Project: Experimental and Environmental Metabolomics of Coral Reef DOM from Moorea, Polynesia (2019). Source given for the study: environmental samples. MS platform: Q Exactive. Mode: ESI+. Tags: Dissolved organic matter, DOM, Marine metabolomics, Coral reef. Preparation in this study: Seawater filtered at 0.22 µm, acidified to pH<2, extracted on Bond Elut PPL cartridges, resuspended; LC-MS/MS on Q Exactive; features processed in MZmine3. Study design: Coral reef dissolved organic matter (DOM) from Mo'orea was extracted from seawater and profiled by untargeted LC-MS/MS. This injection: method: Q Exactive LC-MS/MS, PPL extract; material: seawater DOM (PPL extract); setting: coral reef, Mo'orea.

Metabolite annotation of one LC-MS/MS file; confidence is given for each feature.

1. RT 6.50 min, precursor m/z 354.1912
medium [10-40%] | 101.0598 [C5H9O2+], 231.1379 [C15H19O2+ (loss of C3H9NO4)], 245.1539 [C16H21O2+ (loss of C2H7NO4)], 255.1380 [C17H19O2+ (loss of CH9NO4)], 259.1333 [C16H19O3+ (loss of C2H9NO3)], 291.1232 [C16H19O5+ (loss of C2H9NO)], 301.1438 [C18H21O4+ (loss of 2 H2O + NH3)], 319.1905, 337.1282, 354.1924 [C18H28NO6+ precursor]
tall [>40%] | 273.1488 [C17H21O3+ (loss of CH7NO3)], 291.1594 [C17H23O4+ (loss of CH5NO2)], 319.1542 [C18H23O5+ (loss of H2O + NH3)], 337.1649 [C18H25O6+ (loss of NH3)]
What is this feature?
Ion C18H28NO6+, likely [M+NH4]+ of C18H24O6; structure open.

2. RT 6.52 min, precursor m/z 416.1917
medium [10-40%] | 105.0700 [C8H9+], 269.1658, 317.1763, 321.1346, 335.1499 [C18H23O6+ (loss of CH7NO3)], 335.1866, 345.1711, 349.1292 [C18H21O7+ (loss of CH9NO2)], 353.1612, 363.1815, 367.1394 [C18H23O8+ (loss of CH7NO)], 381.1552 [C19H25O8+ (loss of H2O + NH3)], 381.1928
tall [>40%] | 252.1385 [C17H18NO+ (loss of C2H12O8)]
Identity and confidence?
Ion formula C19H30NO9+; adduct and structure open.

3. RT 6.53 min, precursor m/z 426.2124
medium [10-40%] | 285.1488 [C18H21O3+ (loss of C3H11NO5)], 299.1644 [C19H23O3+ (loss of C2H9NO5)], 313.1440 [C19H21O4+ (loss of C2H11NO4)], 327.1594 [C20H23O4+ (loss of CH9NO4)], 331.1543 [C19H23O5+ (loss of C2H9NO3)], 359.1492 [C20H23O6+ (loss of CH9NO2)], 363.1807 [C20H27O6+ (loss of CH5NO2)], 377.1603 [C20H25O7+ (loss of CH7NO)], 391.1364
tall [>40%] | 345.1701 [C20H25O5+ (loss of CH7NO3)], 373.1648 [C21H25O6+ (loss of 2 H2O + NH3)], 391.1757 [C21H27O7+ (loss of H2O + NH3)], 408.2314, 409.1862 [C21H29O8+ (loss of NH3)]
Best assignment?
Ion C21H32NO8+, likely [M+NH4]+ of C21H28O8; structure open.

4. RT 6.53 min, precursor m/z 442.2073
medium [10-40%] | 301.1439 [C18H21O4+ (loss of C3H11NO5)], 343.1540 [C20H23O5+ (loss of CH9NO4)], 365.1604 [C19H25O7+ (loss of C2H7NO2)], 407.2096
tall [>40%] | 329.1386 [C19H21O5+ (loss of C2H11NO4)], 347.1492 [C19H23O6+ (loss of C2H9NO3)], 361.1649 [C20H25O6+ (loss of CH7NO3)], 375.1443 [C20H23O7+ (loss of CH9NO2)], 379.1761 [C20H27O7+ (loss of CH5NO2)], 389.1591 [C21H25O7+ (loss of 2 H2O + NH3)], 389.1978, 393.1542 [C20H25O8+ (loss of CH7NO)], 407.1703 [C21H27O8+ (loss of H2O + NH3)], 425.1826
What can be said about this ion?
Ion C21H32NO9+, likely [M+NH4]+ of C21H28O9; structure open.

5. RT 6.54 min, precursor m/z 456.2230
medium [10-40%] | 315.1596 [C19H23O4+ (loss of C3H11NO5)], 375.1427, 385.1624, 389.1617, 407.1786, 439.2069
tall [>40%] | 343.1545 [C20H23O5+ (loss of C2H11NO4)], 357.1702 [C21H25O5+ (loss of CH9NO4)], 361.1656 [C20H25O6+ (loss of C2H9NO3)], 375.1808 [C21H27O6+ (loss of CH7NO3)], 393.1920 [C21H29O7+ (loss of CH5NO2)], 403.1736, 421.1442, 421.1867 [C22H29O8+ (loss of H2O + NH3)]
What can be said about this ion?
Ion C22H34NO9+, likely [M+NH4]+ of C22H30O9; structure open.

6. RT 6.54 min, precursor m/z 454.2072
medium [10-40%] | 313.1441 [C19H21O4+ (loss of C3H11NO5)], 327.1600 [C20H23O4+ (loss of C2H9NO5)], 341.1390 [C20H21O5+ (loss of C2H11NO4)], 355.1541 [C21H23O5+ (loss of CH9NO4)], 355.1915, 359.1490 [C20H23O6+ (loss of C2H9NO3)], 373.2029
tall [>40%] | 373.1646 [C21H25O6+ (loss of CH7NO3)], 391.1751 [C21H27O7+ (loss of CH5NO2)], 401.1588 [C22H25O7+ (loss of 2 H2O + NH3)], 401.1975, 419.1702 [C22H27O8+ (loss of H2O + NH3)], 419.2118, 437.1805 [C22H29O9+ (loss of NH3)]
Annotation?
Ion C22H32NO9+, likely [M+NH4]+ of C22H28O9; structure open.

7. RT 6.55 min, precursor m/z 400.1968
medium [10-40%] | 259.1327 [C16H19O3+ (loss of C3H11NO5)], 287.1274 [C17H19O4+ (loss of C2H11NO4)], 301.1431 [C18H21O4+ (loss of CH9NO4)], 305.1380 [C17H21O5+ (loss of C2H9NO3)], 333.1328 [C18H21O6+ (loss of CH9NO2)], 347.1856, 351.1438 [C18H23O7+ (loss of CH7NO)], 365.1970
tall [>40%] | 204.1749 [C14H22N+ (loss of C5H8O8)], 319.1536 [C18H23O5+ (loss of CH7NO3)], 337.1647 [C18H25O6+ (loss of CH5NO2)], 347.1481, 365.1587 [C19H25O7+ (loss of H2O + NH3)], 383.1705 [C19H27O8+ (loss of NH3)]
What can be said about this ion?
Ion formula C19H30NO8+; adduct and structure open.

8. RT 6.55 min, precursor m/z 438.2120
medium [10-40%] | 297.1491 [C19H21O3+ (loss of C3H11NO5)], 311.1645 [C20H23O3+ (loss of C2H9NO5)], 315.1595 [C19H23O4+ (loss of C3H9NO4)], 329.1755 [C20H25O4+ (loss of C2H7NO4)], 343.1542 [C20H23O5+ (loss of C2H9NO3)], 361.1657 [C20H25O6+ (loss of C2H7NO2)], 385.2031, 403.2149
tall [>40%] | 339.1594 [C21H23O4+ (loss of CH9NO4)], 357.1700 [C21H25O5+ (loss of CH7NO3)], 375.1808 [C21H27O6+ (loss of CH5NO2)], 385.1644 [C22H25O6+ (loss of 2 H2O + NH3)], 403.1758 [C22H27O7+ (loss of H2O + NH3)], 421.1883
Best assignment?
Ion C22H32NO8+, likely [M+NH4]+ of C22H28O8; structure open.
